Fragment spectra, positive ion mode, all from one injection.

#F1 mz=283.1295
86.0968,55 <C5H12N+>;91.0536,85 <C7H7+>;95.0475,62;103.0538,60 <C8H7+>;119.0482,63 <C8H7O+>;120.0808,999 <C8H10N+>;121.0857,93;123.0462,78;129.1013,62 <C6H13N2O+>;136.0769,217;153.0397,258;154.0217,58;165.0552,157 <C9H9O3+>
Result: C13H19N2O5+; most likely C13H18N2O5 as [M+H]+. No structure assigned. Likely class: Carboxylic acids and derivatives. Confidence 0.94. Elutes at 98 s.
Ranked candidates for C13H18N2O5 [M+H]+: Thr-Tyr, CC(O)C(N)C(=O)NC(Cc1ccc(O)cc1)C(=O)O (11%); none of these (89%)

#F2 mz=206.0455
84.0793,32;104.0489,43 <C7H6N+>;105.0330,46;118.0648,30;132.0446,942 <C8H6NO+>;133.0470,73;160.0394,401 <C9H6NO2+>;178.0502,999 <C9H8NO3+>;179.0543,99;206.0435,31 <C10H8NO4+ (precursor)>
Result: [M+H]+, C10H7NO4, c1c(C(=O)O)[nH]c2c(O)cccc2c1=O, xanthurenic acid [level 2]. Class: Organoheterocyclic compounds / Quinolines and derivatives. Elutes at 209 s.

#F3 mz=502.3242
86.0961,999 <C5H12N+>;87.1009,58;102.0557,77 <C4H8NO2+>;120.0807,233 <C8H10N+>;136.0753,193 <C8H10NO+>;159.0927,138 <C10H11N2+>;166.0860,84 <C9H12NO2+>;173.1292,557 <C8H17N2O2+>;174.1319,67;183.1138,399;189.1244,311 <C8H17N2O3+>;190.1300,62;197.1298,89;199.1808,324 <C11H23N2O+>;201.1245,732 <C9H17N2O3+>;205.0977,59 <C11H13N2O2+>;214.1557,61 <C10H20N3O2+>;215.1403,67;217.1381,97;227.1760,91 <C12H23N2O2+>;229.1561,179 <C14H19N3+•>;263.1415,109 <C17H17N3+•>;296.1984,574;297.2015,110;302.1511,88;302.2077,58 <C14H28N3O4+>;314.2088,229;315.2108,54
Result: C23H44N5O7+; most likely C23H43N5O7 as [M+H]+. No structure assigned. Confidence 0.97. Elutes at 258 s.

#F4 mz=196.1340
91.0533,71 <C7H7+>;93.0688,24;95.0723,31;105.0715,20;106.0628,24;107.0492,27 <C7H7O+>;107.0826,33;108.0797,53;109.0647,56 <C7H9O+>;109.0994,22;119.0857,36 <C9H11+>;124.0756,26 <C7H10NO+>;125.0825,121;126.0670,18;126.0902,85;136.1128,179 <C9H14N+>;138.0934,20;150.0917,130 <C9H12NO+>;152.0709,22 <C8H10NO2+>;152.1076,91 <C9H14NO+>;154.1221,198 <C9H16NO+>;155.1259,20;166.0878,137;167.0943,241 <C9H13NO2+•>;168.0980,19;178.1239,48;181.1130,25;196.1335,999 <C11H18NO2+ (precursor)>
Result: Composition C11H18NO2+; not identified further. Confidence 0.99. Elutes at 267 s.

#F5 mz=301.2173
105.0736,45;123.1166,47 <C9H15+>;130.0786,54;133.1019,999 <C10H13+>;134.1044,85;137.0935,48;145.1011,103 <C11H13+>;158.1086,55;159.1192,73;171.1167,106 <C13H15+>;173.1315,85 <C13H17+>;177.0918,58 <C11H13O2+>;187.1145,74
Result: Composition C20H29O2+; not identified further. Confidence 0.99. Elutes at 317 s.

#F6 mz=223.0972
91.0537,68 <C7H7+>;95.0860,43 <C7H11+>;105.0702,26;107.0507,25;109.0653,23;121.0284,72 <C7H5O2+>;135.0436,121 <C8H7O2+>;135.0811,59 <C9H11O+>;139.0388,303 <C7H7O3+>;140.0452,21;152.0467,169 <C8H8O3+•>;153.0546,138 <C8H9O3+>;163.0758,307 <C10H11O2+>;164.0786,33;177.0897,24;181.0869,999 <C10H13O3+>;182.0909,113;183.0912,27
Result: Composition C12H15O4+; not identified further. Likely class: Fatty Acyls. Confidence 1.00. Elutes at 322 s.
Ranked candidates for C12H16O5 [M+H-H2O]+: CMPF, CCCc1oc(CCC(=O)O)c(C(=O)O)c1C (30%); none of these (70%)

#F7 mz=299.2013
91.0539,240 <C7H7+>;105.0693,382 <C8H9+>;107.0850,212 <C8H11+>;119.0857,564 <C9H11+>;129.0693,247 <C10H9+>;131.0858,412 <C10H11+>;133.1011,455 <C10H13+>;142.0779,335 <C11H10+•>;143.0848,590 <C11H11+>;145.1024,403;155.0859,639 <C12H11+>;156.0933,571 <C12H12+•>;157.1014,831 <C12H13+>;159.1169,308 <C12H15+>;168.0928,283 <C13H12+•>;169.1017,677 <C13H13+>;170.1079,301;171.1175,735 <C13H15+>;182.1091,251 <C14H14+•>;183.1168,727 <C14H15+>;185.1330,276 <C14H17+>;195.1177,287 <C15H15+>;196.1269,193;197.1332,999 <C15H17+>;198.1368,196;209.1325,194 <C16H17+>;212.1568,222 <C16H20+•>;239.1804,413 <C18H23+>
Result: Composition C20H27O2+; not identified further. Confidence 1.00. Elutes at 323 s.

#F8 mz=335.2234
93.0696,100 <C7H9+>;105.0694,80 <C8H9+>;107.0838,124;117.0697,43 <C9H9+>;119.0853,62 <C9H11+>;121.0650,56 <C8H9O+>;121.1013,196 <C9H13+>;131.0852,182 <C10H11+>;133.1012,68 <C10H13+>;135.0810,140 <C9H11O+>;136.0833,46;145.1012,174 <C11H13+>;149.0967,999 <C10H13O+>;150.0998,130;157.1023,42;159.0822,56;159.1171,66 <C12H15+>;171.1162,42 <C13H15+>;173.1331,143 <C13H17+>;175.1137,63;177.0909,132 <C11H13O2+>;183.1141,58;186.1048,48;201.1315,116;205.1222,65 <C13H17O2+>;219.1383,103 <C14H19O2+>;257.1513,45;299.2002,75 <C20H27O2+>
Result: Composition C20H31O4+; not identified further. Confidence 1.00. Elutes at 326 s.

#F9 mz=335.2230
97.1004,269 <C7H13+>;105.0717,140;109.0997,146;119.0853,132 <C9H11+>;121.1019,218 <C9H13+>;123.0804,124 <C8H11O+>;133.1005,307 <C10H13+>;135.0807,458 <C9H11O+>;139.1108,140 <C9H15O+>;147.1165,126 <C11H15+>;149.0965,999 <C10H13O+>;151.1117,161 <C10H15O+>;159.1179,156;161.0961,460 <C11H13O+>;163.0756,229 <C10H11O2+>;175.1131,134;177.0917,541 <C11H13O2+>;178.0995,331 <C11H14O2+•>;179.1048,141;187.1123,229 <C13H15O+>;189.1278,204 <C13H17O+>;201.1287,121;205.1582,120 <C14H21O+>;233.1561,206;251.1644,206 <C15H23O3+>;289.2175,211 <C19H29O2+>;317.2123,511 <C20H29O3+>;335.2226,842 <C20H31O4+ (precursor)>
Result: Composition C20H31O4+; not identified further. Confidence 1.00. Elutes at 367 s.

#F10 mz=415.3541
83.0861,26 <C6H11+>;97.0759,46 <C5H9N2+>;97.0994,37;98.0595,57 <C5H8NO+>;112.0760,30;115.0864,999 <C5H11N2O+>;116.0705,310 <C5H10NO2+>;116.0891,80;119.0844,41;133.0984,63;141.0645,44;158.0829,62;282.2791,36 <C18H36NO+>;361.3190,53;379.3335,72 <C23H43N2O2+>;380.3150,88;381.3179,29;397.3401,107;398.3312,78;399.3347,39;415.3523,79 <C23H47N2O4+ (precursor)>
Result: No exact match. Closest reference: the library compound, CCCCCCCCCCCCCCCCCC(=O)NC(CCCN)C(=O)O ([M+H]+ 399.3581), shifted by +15.9949 (+O). Likely C23H46N2O4, observed as [M+H]+. Most simply an extra oxygen (hydroxylated or oxidized form), position undetermined. The link is tentative. Elutes at 372 s.

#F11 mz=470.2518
85.1001,29;88.0384,67 <C3H6NO2+>;98.9836,84 <H4O4P+>;109.1005,32;155.0111,141 <C3H8O5P+>;173.0223,101;184.0720,28;211.2065,61 <C14H27O+>;212.2093,22;252.2336,21;285.2435,999 <C17H33O3+>;286.2466,228;287.2481,34;298.2391,64 <C17H32NO3+>;299.2417,30;365.2127,23
Result: Composition C20H41NO9P+; not identified further. Likely class: Glycerophospholipids. Confidence 0.99. Elutes at 374 s.

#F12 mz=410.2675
84.0813,41 <C5H10N+>;98.9842,32;155.0105,70 <C3H8O5P+>;238.2539,999 <C16H32N+>;239.2574,178;256.2648,245 <C16H34NO+>;257.2684,47;336.2314,54 <C16H35NO4P+>;392.2571,43 <C19H39NO5P+>;410.2668,68 <C19H41NO6P+ (precursor)>
Result: [M+H]+ of LPE O-14:1, C19H40NO6P. Confidence 0.93. Elutes at 375 s.

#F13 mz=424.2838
84.0808,24 <C5H10N+>;155.0114,67 <C3H8O5P+>;252.2694,999 <C17H34N+>;253.2735,154;270.2801,271 <C17H36NO+>;271.2820,74;350.2451,62 <C17H37NO4P+>;406.2731,54 <C20H41NO5P+>;424.2834,58 <C20H43NO6P+ (precursor)>
Result: Level 3: related to LPE O-16:1, with -CH2 (-14.0157 Da). That gives C20H42NO6P ([M+H]+). Likely change: one CH2 fewer (demethylated form or lower homolog). The link is tentative. Elutes at 388 s.

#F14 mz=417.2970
83.0853,64 <C6H11+>;88.0379,62;95.0847,69 <C7H11+>;97.1002,76 <C7H13+>;106.0495,442 <C3H8NO3+>;107.0863,170 <C8H11+>;109.1022,62;116.0345,201 <C4H6NO3+>;119.0853,428 <C9H11+>;121.1016,111 <C9H13+>;133.0663,133;135.1156,78;145.0608,999 <C5H9N2O3+>;146.0643,62;149.1333,79 <C11H17+>;159.1183,57;161.1330,129 <C12H17+>;163.0719,141 <C5H11N2O4+>;175.1482,75 <C13H19+>;203.1785,59 <C15H23+>;219.2108,142 <C16H27+>;237.2230,433;238.2254,89;257.2276,66 <C19H29+>;266.2473,215 <C17H32NO+>;312.2556,77;381.2737,76 <C21H37N2O4+>;401.3419,125
Result: C21H41N2O6+; most likely C21H40N2O6 as [M+H]+. No structure assigned. Likely class: Carboxylic acids and derivatives. Confidence 0.94. Elutes at 393 s.
Ranked candidates for C21H40N2O6 [M+H]+: CCCCCCCCCCCCCC(O)CC(=O)NCC(=O)NC(CO)C(=O)O (in silico) (13%); CC(C)CCCCCCCCCCC(O)CC(=O)NCC(=O)NC(CO)C(=O)O (in silico) (7%); none of these (80%)

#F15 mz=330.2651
76.0388,525 <C2H6NO2+>;79.0533,212 <C6H7+>;81.0687,276;83.0853,535 <C6H11+>;85.1009,54 <C6H13+>;91.0541,89 <C7H7+>;93.0694,566 <C7H9+>;95.0852,364 <C7H11+>;97.0647,291 <C6H9O+>;97.1008,538 <C7H13+>;107.0852,420 <C8H11+>;109.1010,286 <C8H13+>;111.0803,135 <C7H11O+>;111.1168,239 <C8H15+>;112.0760,63 <C6H10NO+>;121.1007,999 <C9H13+>;123.1161,92 <C9H15+>;135.1169,775 <C10H15+>;136.1194,65;137.1320,137 <C10H17+>;149.1327,302 <C11H17+>;163.1490,154 <C12H19+>;177.1629,112 <C13H21+>;219.2107,316 <C16H27+>;220.2150,58;237.2211,205 <C16H29O+>;266.2482,175 <C17H32NO+>;312.2541,108 <C18H34NO3+>
Result: C18H36NO4+; most likely C18H35NO4 as [M+H]+. No structure assigned. Likely class: Carboxylic acids and derivatives. Confidence 0.99. Elutes at 418 s.
Ranked candidates for C18H35NO4 [M+H]+: 3-hydroxyhexadecanoyl glycine, CCCCCCCCCCCCCC(O)CC(=O)NCC(=O)O (30%); O=C(O)CNC(=O)CCCCCCCCCCCCCCCO (in silico) (3%); none of these (67%)

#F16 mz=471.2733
95.0856,22;98.9845,73 <H4O4P+>;109.0999,30;143.0873,25;155.0091,156;173.0217,63 <C3H10O6P+>;299.2583,999 <C18H35O3+>;300.2616,232;301.2644,31
Result: [M+H]+ of LPG 15:0, C21H43O9P. Confidence 0.96. Elutes at 428 s.

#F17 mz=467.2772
81.0696,32;95.0833,47;98.9842,296 <H4O4P+>;109.1014,46 <C8H13+>;155.0108,999 <C3H8O5P+>;156.0150,33;157.0146,28;173.0227,83;229.0495,53;299.2583,131 <C18H35O3+>
Result: C22H44O8P+; most likely C22H43O8P as [M+H]+. No structure assigned. Likely class: Glycerophospholipids. Confidence 0.92. Elutes at 433 s.

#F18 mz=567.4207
93.0701,214 <C7H9+>;105.0692,225 <C8H9+>;119.0860,319 <C9H11+>;121.1011,961 <C9H13+>;131.0859,424 <C10H11+>;133.1008,577 <C10H13+>;135.1176,445 <C10H15+>;143.0858,398 <C11H11+>;145.1023,462;147.1190,248;149.0963,365 <C10H13O+>;157.1024,574;159.1167,244 <C12H15+>;171.1188,416;173.1331,999 <C13H17+>;183.1154,282;185.1342,212;187.1463,215;189.1279,215 <C13H17O+>;191.1439,247 <C13H19O+>;199.1495,387;209.1326,264 <C16H17+>;223.1485,231 <C17H19+>;225.1658,209;265.1963,248 <C20H25+>;357.2576,273 <C27H33+>;359.2716,312 <C27H35+>;567.4200,565 <C40H55O2+ (precursor)>
Result: C40H55O2+; most likely C40H54O2 as [M+H]+. No structure assigned. Likely class: Prenol lipids. Confidence 0.91. Elutes at 443 s.
Ranked candidates for C40H54O2 [M+H]+: CC(C#CC1=C(C)CC(O)CC1(C)C)=CC=CC(C)=CC=CC=C(C)CCC=C(C)C#CC1=C(C)CC(O)CC1(C)C (15%); none of these (85%)

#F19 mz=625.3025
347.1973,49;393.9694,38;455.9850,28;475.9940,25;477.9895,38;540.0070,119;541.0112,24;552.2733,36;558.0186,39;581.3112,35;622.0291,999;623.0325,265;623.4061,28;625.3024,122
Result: No confident match or formula. Elutes at 470 s.

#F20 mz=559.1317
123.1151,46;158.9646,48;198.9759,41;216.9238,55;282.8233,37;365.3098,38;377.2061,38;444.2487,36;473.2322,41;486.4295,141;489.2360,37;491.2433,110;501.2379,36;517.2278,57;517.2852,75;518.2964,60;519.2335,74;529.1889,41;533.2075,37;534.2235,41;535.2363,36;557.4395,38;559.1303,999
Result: Unknown. Elutes at 513 s.

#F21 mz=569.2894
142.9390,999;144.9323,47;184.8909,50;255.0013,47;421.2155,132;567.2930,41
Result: No annotation. Elutes at 530 s.

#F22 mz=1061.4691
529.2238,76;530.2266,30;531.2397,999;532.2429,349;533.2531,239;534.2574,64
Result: No annotation. Elutes at 547 s.

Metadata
Source: Kyphosus hawaiiensis
MS platform: maXis
Preparation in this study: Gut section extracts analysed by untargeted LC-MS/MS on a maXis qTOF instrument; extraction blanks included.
Study design: Untargeted metabolomics of gut sections from Kyphosus fish fed monodiets of seaweeds (Sargassum, Gracilaria or a mixture) in captivity, compared with wild-caught fish. The design compares diets and gut sections.
This injection: treatment: Sargassum diet; material: hindgut; setting: farmed
Study: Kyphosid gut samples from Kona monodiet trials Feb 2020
Keywords: fish, seaweed, digestion, metabolomics
